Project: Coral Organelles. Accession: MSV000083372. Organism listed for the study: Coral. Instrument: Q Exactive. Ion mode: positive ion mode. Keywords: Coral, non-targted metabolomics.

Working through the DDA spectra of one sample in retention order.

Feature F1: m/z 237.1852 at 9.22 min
'95.0855' '28' (C7H11+);
'109.1013' '100' (C8H13+);
'121.1011' '22' (C9H13+);
'135.1169' '32' (C10H15+);
'137.0960' '25' (C9H13O+);
'179.0680' '32';
'179.1067' '36' (C11H15O2+ (C4H10 lost));
'191.1794' '32' (C14H23+ (CH2O2 lost));
'219.1746' '22' (C15H23O+ (H2O lost));
'237.1854' '51' (C15H25O2+ (precursor))
Call: Composition C15H25O2+; not identified further. (p = 1.00)

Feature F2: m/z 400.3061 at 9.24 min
'81.0701' '68' (C6H9+);
'91.0542' '49' (C7H7+);
'93.0700' '55' (C7H9+);
'95.0856' '50' (C7H11+);
'121.1012' '57' (C9H13+);
'167.1068' '56' (C10H15O2+);
'171.1170' '62' (C13H15+);
'189.1274' '49' (C13H17O+);
'207.1381' '81' (C13H19O2+);
'329.2476' '100' (C22H33O2+ (H9NO3 lost))
Call: Composition C22H42NO5+; not identified further. (p = 0.99)

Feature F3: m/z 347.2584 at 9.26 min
'81.0701' '42' (C6H9+);
'91.0543' '32' (C7H7+);
'93.0700' '36' (C7H9+);
'95.0857' '35' (C7H11+);
'105.0698' '25' (C8H9+);
'117.0698' '28' (C9H9+);
'119.0855' '29' (C9H11+);
'131.0858' '31' (C10H11+);
'329.2475' '100' (C22H33O2+ (H2O lost));
'347.2592' '32' (C22H35O3+ (precursor))
Call: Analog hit: 8-[3-oxo-2-[(E)-pent-2-enyl]cyclopenten-1-yl]octanoic acid | CCC=CCC1=C(CCCCCCCC(=O)O)CCC1=O | [M+H]+ | delta +54.0470 | +C4H6. Formula C22H34O3, [M+H]+. The formula is firmer than the structure.

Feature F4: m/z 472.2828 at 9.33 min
'157.1013' '21' (C12H13+);
'175.1119' '49' (C12H15O+);
'192.1383' '67' (C12H18NO+);
'210.1044' '32';
'211.0885' '100';
'228.1153' '68';
'404.2356' '50' (C23H35NO3P+ (CH8O3 lost));
'422.2461' '84' (C23H37NO4P+ (CH6O2 lost));
'440.2562' '36' (C23H39NO5P+ (CH4O lost));
'454.2723' '19' (C24H41NO5P+ (H2O lost))
Call: Best formula C24H42NO6P as [M+H]+; not identified further.

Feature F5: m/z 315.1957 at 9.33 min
'91.0543' '23' (C7H7+);
'97.0649' '100' (C6H9O+);
'105.0701' '20' (C8H9+);
'107.0491' '33' (C7H7O+);
'109.0649' '29' (C7H9O+);
'143.0858' '20' (C11H11+);
'145.0650' '20' (C10H9O+);
'149.0962' '67' (C10H13O+);
'249.1491' '20' (C15H21O3+ (C5H6 lost));
'315.1950' '35' (C20H27O3+ (precursor))
Call: Composition C20H27O3+; not identified further. (p = 1.00)

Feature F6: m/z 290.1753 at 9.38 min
'97.0652' '27' (C6H9O+);
'101.0598' '34' (C5H9O2+);
'121.1012' '21' (C9H13+);
'127.0755' '27' (C7H11O2+);
'135.1167' '21' (C10H15+);
'169.0860' '80' (C9H13O3+);
'227.1274' '28';
'242.2478' '27';
'244.1698' '100' (C16H22NO+ (CH2O2 lost));
'290.1763' '71' (C17H24NO3+ (precursor))
Call: Composition C17H24NO3+; not identified further. (p = 0.99)

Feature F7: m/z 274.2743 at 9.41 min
'81.0701' '4' (C6H9+);
'88.0758' '5' (C4H10NO+);
'95.0856' '5' (C7H11+);
'106.0863' '5' (C4H12NO2+);
'113.0597' '5';
'193.1226' '4';
'226.2533' '3' (C15H32N+ (CH4O2 lost));
'239.1277' '5';
'256.2636' '21' (C16H34NO+ (H2O lost));
'274.2743' '100' (C16H36NO2+ (precursor))
Call: Composition C16H36NO2+; not identified further. (p = 0.98).
Possible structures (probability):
- Palmitic acid, CCCCCCCCCCCCCCCC(=O)O as [M+NH4]+: 14%
- Lauryldiethanolamine, CCCCCCCCCCCCN(CCO)CCO as [M+H]+: 5%
- other: 81%

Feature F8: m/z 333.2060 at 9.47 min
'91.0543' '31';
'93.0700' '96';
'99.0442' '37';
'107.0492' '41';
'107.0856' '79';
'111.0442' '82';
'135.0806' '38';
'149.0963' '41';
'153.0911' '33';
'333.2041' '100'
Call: Unassigned.

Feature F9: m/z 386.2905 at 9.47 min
'81.0701' '32' (C6H9+);
'93.0700' '56' (C7H9+);
'107.0856' '29' (C8H11+);
'111.0805' '42' (C7H11O+);
'117.0699' '29' (C9H9+);
'137.0598' '28' (C8H9O2+);
'139.0754' '100' (C8H11O2+);
'161.0962' '47' (C11H13O+);
'163.1482' '33' (C12H19+);
'301.2164' '34' (C20H29O2+ (CH11NO3 lost))
Call: Ion C21H40NO5+, likely [M+NH4]+ of C21H36O5; structure open. (p = 0.97)

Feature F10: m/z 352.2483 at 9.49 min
'79.0544' '78' (C6H7+);
'91.0543' '70' (C7H7+);
'93.0700' '82' (C7H9+);
'105.0700' '96' (C8H9+);
'109.1013' '74' (C8H13+);
'119.0857' '100' (C9H11+);
'137.0598' '86' (C8H9O2+);
'145.1013' '91' (C11H13+);
'147.0806' '83' (C10H11O+);
'189.1274' '91' (C13H17O+)
Call: Ion C20H34NO4+, likely [M+NH4]+ of C20H30O4; structure open. (p = 0.97)

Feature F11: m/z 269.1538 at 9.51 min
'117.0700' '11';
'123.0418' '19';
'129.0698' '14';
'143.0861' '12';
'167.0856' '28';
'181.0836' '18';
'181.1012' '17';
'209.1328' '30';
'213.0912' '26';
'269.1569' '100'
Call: No annotation.

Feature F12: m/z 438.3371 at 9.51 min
'81.0701' '4' (C6H9+);
'93.0699' '2' (C7H9+);
'95.0856' '15' (C7H11+);
'105.0701' '4' (C8H9+);
'109.1012' '2' (C8H13+);
'234.1492' '13' (C14H20NO2+);
'243.1382' '3' (C16H19O2+);
'269.7104' '2';
'283.1696' '5' (C19H23O2+);
'438.3370' '100' (C29H44NO2+ (precursor))
Call: Tentative composition C29H44NO2+. (p = 0.68)

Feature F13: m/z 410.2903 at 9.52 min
'91.0543' '82' (C7H7+);
'93.0700' '38' (C7H9+);
'105.0700' '47' (C8H9+);
'117.0699' '47' (C9H9+);
'119.0856' '100' (C9H11+);
'131.0856' '40' (C10H11+);
'143.0856' '36' (C11H11+);
'145.1012' '62' (C11H13+);
'147.0805' '59' (C10H11O+);
'169.1014' '44' (C13H13+)
Call: Composition C23H40NO5+; not identified further. (p = 1.00)

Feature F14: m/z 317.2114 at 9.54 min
'91.0544' '27' (C7H7+);
'93.0700' '25' (C7H9+);
'95.0856' '100' (C7H11+);
'105.0700' '27' (C8H9+);
'107.0492' '20' (C7H7O+);
'119.0857' '34' (C9H11+);
'147.0805' '29' (C10H11O+);
'161.0963' '22' (C11H13O+);
'163.1119' '42' (C11H15O+);
'317.2102' '20' (C20H29O3+ (precursor))
Call: Composition C20H29O3+; not identified further. (p = 1.00)

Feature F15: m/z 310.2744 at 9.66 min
'81.0701' '100' (C6H9+);
'86.0602' '44' (C4H8NO+);
'93.0701' '22' (C7H9+);
'95.0856' '52' (C7H11+);
'105.0697' '15' (C8H9+);
'107.0856' '18' (C8H11+);
'109.1013' '26' (C8H13+);
'121.1015' '20' (C9H13+);
'145.1014' '18' (C11H13+);
'292.2638' '68' (C19H34NO+ (H2O lost))
Call: Composition C19H36NO2+; not identified further. (p = 1.00)

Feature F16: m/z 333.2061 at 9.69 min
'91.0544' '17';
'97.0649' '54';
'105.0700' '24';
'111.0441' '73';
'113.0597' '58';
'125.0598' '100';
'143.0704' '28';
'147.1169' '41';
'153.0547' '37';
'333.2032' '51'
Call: No confident match or formula.

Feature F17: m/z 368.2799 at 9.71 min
'99.0442' '100' (C5H7O2+);
'309.2064' '18' (C18H29O4+ (C3H9N lost));
'368.2799' '17' (C21H38NO4+ (precursor))
Call: Composition C21H38NO4+; not identified further. (p = 0.99)

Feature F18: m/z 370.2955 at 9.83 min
'99.0441' '100' (C5H7O2+);
'311.2219' '13' (C18H31O4+ (C3H9N lost));
'370.2956' '19' (C21H40NO4+ (precursor))
Call: Composition C21H40NO4+; not identified further. (p = 1.00)

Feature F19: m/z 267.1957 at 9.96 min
'81.0701' '6' (C6H9+);
'91.0543' '8' (C7H7+);
'99.0805' '100' (C6H11O+);
'107.0492' '10' (C7H7O+);
'133.1012' '12' (C10H13+);
'135.0804' '7' (C9H11O+);
'149.0962' '34' (C10H13O+);
'151.1118' '39' (C10H15O+);
'161.0962' '7';
'249.1850' '15' (C16H25O2+ (H2O lost))
Call: Composition C16H27O3+; not identified further. (p = 0.99)

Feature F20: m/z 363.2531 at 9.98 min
'90.9767' '41';
'107.0856' '41' (C8H11+);
'119.0856' '40' (C9H11+);
'123.1168' '48' (C9H15+);
'145.1012' '44' (C11H13+);
'159.1170' '38' (C12H15+);
'187.1481' '42' (C14H19+);
'227.1795' '43' (C17H23+);
'267.2107' '38' (C20H27+ (C2H8O4 lost));
'285.2214' '100' (C20H29O+ (C2H6O3 lost))
Call: Composition C22H35O4+; not identified further. (p = 1.00)

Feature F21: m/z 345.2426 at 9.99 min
'95.0857' '100' (C7H11+);
'105.0700' '63' (C8H9+);
'107.0857' '80' (C8H11+);
'119.0856' '95' (C9H11+);
'121.1012' '80' (C9H13+);
'123.0417' '69';
'123.1168' '89' (C9H15+);
'133.1012' '72' (C10H13+);
'145.1013' '59' (C11H13+);
'285.2211' '75' (C20H29O+ (C2H4O2 lost))
Call: Composition C22H33O3+; not identified further. (p = 1.00)

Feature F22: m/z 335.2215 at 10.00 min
'93.0700' '20' (C7H9+);
'95.0856' '84' (C7H11+);
'109.1012' '39' (C8H13+);
'111.0441' '23' (C6H7O2+);
'119.0856' '36' (C9H11+);
'125.0598' '32' (C7H9O2+);
'137.0961' '35' (C9H13O+);
'155.1067' '100' (C9H15O2+);
'203.1066' '17' (C13H15O2+);
'335.2191' '21' (C20H31O4+ (precursor))
Call: Composition C20H31O4+; not identified further. (p = 0.98)

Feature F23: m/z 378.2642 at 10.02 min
'79.0545' '60' (C6H7+);
'81.0701' '47' (C6H9+);
'91.0543' '100' (C7H7+);
'93.0699' '70' (C7H9+);
'105.0700' '76' (C8H9+);
'117.0699' '50' (C9H9+);
'119.0856' '85' (C9H11+);
'129.0699' '50' (C10H9+);
'131.0856' '46' (C10H11+);
'147.0805' '53' (C10H11O+)
Call: Composition C22H36NO4+; not identified further. (p = 1.00)

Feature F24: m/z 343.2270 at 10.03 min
'79.0545' '65' (C6H7+);
'81.0701' '71' (C6H9+);
'91.0543' '100' (C7H7+);
'93.0699' '95' (C7H9+);
'105.0700' '85' (C8H9+);
'117.0699' '74' (C9H9+);
'119.0857' '71' (C9H11+);
'131.0857' '87' (C10H11+);
'189.1274' '64' (C13H17O+);
'325.2162' '79' (C22H29O2+ (H2O lost))
Call: Composition C22H31O3+; not identified further. (p = 1.00)

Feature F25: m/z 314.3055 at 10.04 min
'81.0701' '6' (C6H9+);
'83.0857' '4' (C6H11+);
'93.0699' '3';
'95.0857' '5' (C7H11+);
'97.1014' '3';
'109.1012' '4';
'266.2845' '14' (C18H36N+ (CH4O2 lost));
'268.2636' '7' (C17H34NO+ (C2H6O lost));
'278.2841' '10' (C19H36N+ (2 H2O lost));
'296.2951' '100' (C19H38NO+ (H2O lost))
Call: Ion C19H40NO2+, likely [M+H]+ of C19H39NO2; structure open. (p = 0.97)

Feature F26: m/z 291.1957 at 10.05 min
'91.0544' '15' (C7H7+);
'93.0700' '14' (C7H9+);
'95.0493' '17' (C6H7O+);
'97.0649' '100' (C6H9O+);
'105.0700' '14' (C8H9+);
'135.0804' '22' (C9H11O+);
'149.0962' '18' (C10H13O+);
'161.0963' '21' (C11H13O+);
'175.1119' '48' (C12H15O+);
'291.1935' '24' (C18H27O3+ (precursor))
Call: Composition C18H27O3+; not identified further. (p = 1.00)

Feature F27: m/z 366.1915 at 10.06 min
'119.0856' '23' (C9H11+);
'147.0804' '27' (C10H11O+);
'184.0969' '31' (C9H14NO3+);
'208.0970' '60' (C11H14NO3+);
'236.1284' '38' (C13H18NO3+);
'238.1437' '33' (C13H20NO3+);
'280.1546' '82' (C15H22NO4+ (C4H6O2 lost));
'308.1500' '19' (C16H22NO5+ (C3H6O lost));
'348.1811' '26' (C19H26NO5+ (H2O lost));
'366.1923' '100' (C19H28NO6+ (precursor))
Call: Ion C19H28NO6+, likely [M+H]+ of C19H27NO6; structure open. (p = 0.77)

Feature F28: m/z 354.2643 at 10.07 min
'79.0545' '56' (C6H7+);
'81.0701' '68' (C6H9+);
'91.0543' '100' (C7H7+);
'93.0700' '63' (C7H9+);
'105.0700' '78' (C8H9+);
'117.0699' '72' (C9H9+);
'119.0856' '82' (C9H11+);
'131.0856' '57' (C10H11+);
'133.1012' '58' (C10H13+);
'147.0805' '66' (C10H11O+)
Call: Ion C20H36NO4+, likely [M+NH4]+ of C20H32O4; structure open. (p = 0.92)

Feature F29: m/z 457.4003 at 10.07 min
'88.0758' '3' (C4H10NO+);
'112.0758' '4' (C6H10NO+);
'114.0550' '2' (C5H8NO2+);
'116.0707' '39' (C5H10NO2+);
'123.0415' '2';
'137.0574' '2';
'158.0813' '15' (C7H12NO3+);
'380.3161' '10' (C23H42NO3+ (C3H11NO lost));
'398.3268' '21' (C23H44NO4+ (C3H9N lost));
'457.4002' '100' (C26H53N2O4+ (precursor))
Call: Composition C26H53N2O4+; not identified further. (p = 0.99)

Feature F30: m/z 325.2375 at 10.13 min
'81.0701' '12' (C6H9+);
'95.0856' '12' (C7H11+);
'99.0805' '18' (C6H11O+);
'109.0648' '13' (C7H9O+);
'165.1275' '58' (C11H17O+);
'181.1587' '18' (C12H21O+);
'251.1642' '8' (C15H23O3+ (C4H10O lost));
'261.2214' '23' (C18H29O+ (CH2O2 + H2O lost));
'289.2163' '49' (C19H29O2+ (2 H2O lost));
'307.2269' '100' (C19H31O3+ (H2O lost))
Call: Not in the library, but it fragments like FA 18:2;O offset by +27.9949 = +CO. So [M+H]+ of C19H32O4. The link is tentative.

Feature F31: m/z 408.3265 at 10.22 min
'81.0701' '30' (C6H9+);
'95.0856' '29' (C7H11+);
'107.0856' '26' (C8H11+);
'109.1013' '47' (C8H13+);
'121.1013' '26' (C9H13+);
'123.1169' '100' (C9H15+);
'147.1171' '25' (C11H15+);
'177.1638' '31' (C13H21+);
'269.2267' '28' (C20H29+);
'408.3268' '25' (C28H42NO+ (precursor))
Call: Composition C28H42NO+; not identified further. (p = 0.95)

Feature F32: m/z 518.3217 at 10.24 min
'86.0966' '15' (C5H12N+);
'95.0858' '3' (C7H11+);
'104.1071' '100' (C5H14NO+);
'146.9819' '20' (C2H5NaO4P+);
'313.2736' '12' (C19H37O3+);
'459.2484' '77' (C21H41NaO7P+ (C3H9N lost));
'518.3209' '22' (C24H50NNaO7P+ (precursor))
Call: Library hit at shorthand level: LPC 16:0 | C24H50NO7P | [M+Na]+. The spectrum gives chain length, not branching or attachment site.

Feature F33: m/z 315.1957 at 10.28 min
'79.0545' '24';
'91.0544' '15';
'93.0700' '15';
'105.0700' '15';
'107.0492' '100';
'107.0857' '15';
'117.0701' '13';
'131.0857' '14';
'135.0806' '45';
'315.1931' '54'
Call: No annotation.

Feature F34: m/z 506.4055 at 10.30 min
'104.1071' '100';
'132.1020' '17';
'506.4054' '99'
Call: Level 4: C27H56NO7+.

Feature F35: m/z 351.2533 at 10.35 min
'99.0805' '51' (C6H11O+);
'133.1012' '73' (C10H13+);
'149.0962' '81' (C10H13O+);
'163.1118' '44' (C11H15O+);
'165.1275' '79' (C11H17O+);
'217.1588' '56' (C15H21O+);
'293.1360' '51';
'297.2215' '44' (C21H29O+ (3 H2O lost));
'315.2320' '100' (C21H31O2+ (2 H2O lost));
'333.2424' '61' (C21H33O3+ (H2O lost))
Call: Composition C21H35O4+; not identified further. (p = 1.00)

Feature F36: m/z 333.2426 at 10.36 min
'81.0701' '35' (C6H9+);
'91.0543' '34' (C7H7+);
'93.0699' '37' (C7H9+);
'118.9717' '43';
'119.0856' '51' (C9H11+);
'133.1013' '63' (C10H13+);
'163.1117' '54' (C11H15O+);
'165.1274' '92' (C11H17O+);
'315.2314' '88' (C21H31O2+ (H2O lost));
'333.2426' '100' (C21H33O3+ (precursor))
Call: Composition C21H33O3+; not identified further. (p = 1.00)

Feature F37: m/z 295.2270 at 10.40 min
'81.0701' '25' (C6H9+);
'90.9767' '32';
'93.0700' '33' (C7H9+);
'99.0805' '30' (C6H11O+);
'107.0856' '24' (C8H11+);
'121.1012' '28' (C9H13+);
'135.1169' '36' (C10H15+);
'179.1431' '100' (C12H19O+);
'237.1099' '31';
'277.2164' '42' (C18H29O2+ (H2O lost))
Call: Ion C18H31O3+, likely [M+H]+ of C18H30O3; structure open. (p = 0.90)

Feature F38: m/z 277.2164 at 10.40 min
'79.0545' '28' (C6H7+);
'81.0701' '45' (C6H9+);
'93.0700' '72' (C7H9+);
'95.0856' '35' (C7H11+);
'99.0806' '23' (C6H11O+);
'107.0855' '47' (C8H11+);
'121.1012' '53' (C9H13+);
'135.1169' '57' (C10H15+);
'179.1431' '67' (C12H19O+ (C6H10O lost));
'277.2159' '100' (C18H29O2+ (precursor))
Call: Composition C18H29O2+; not identified further. (p = 1.00)
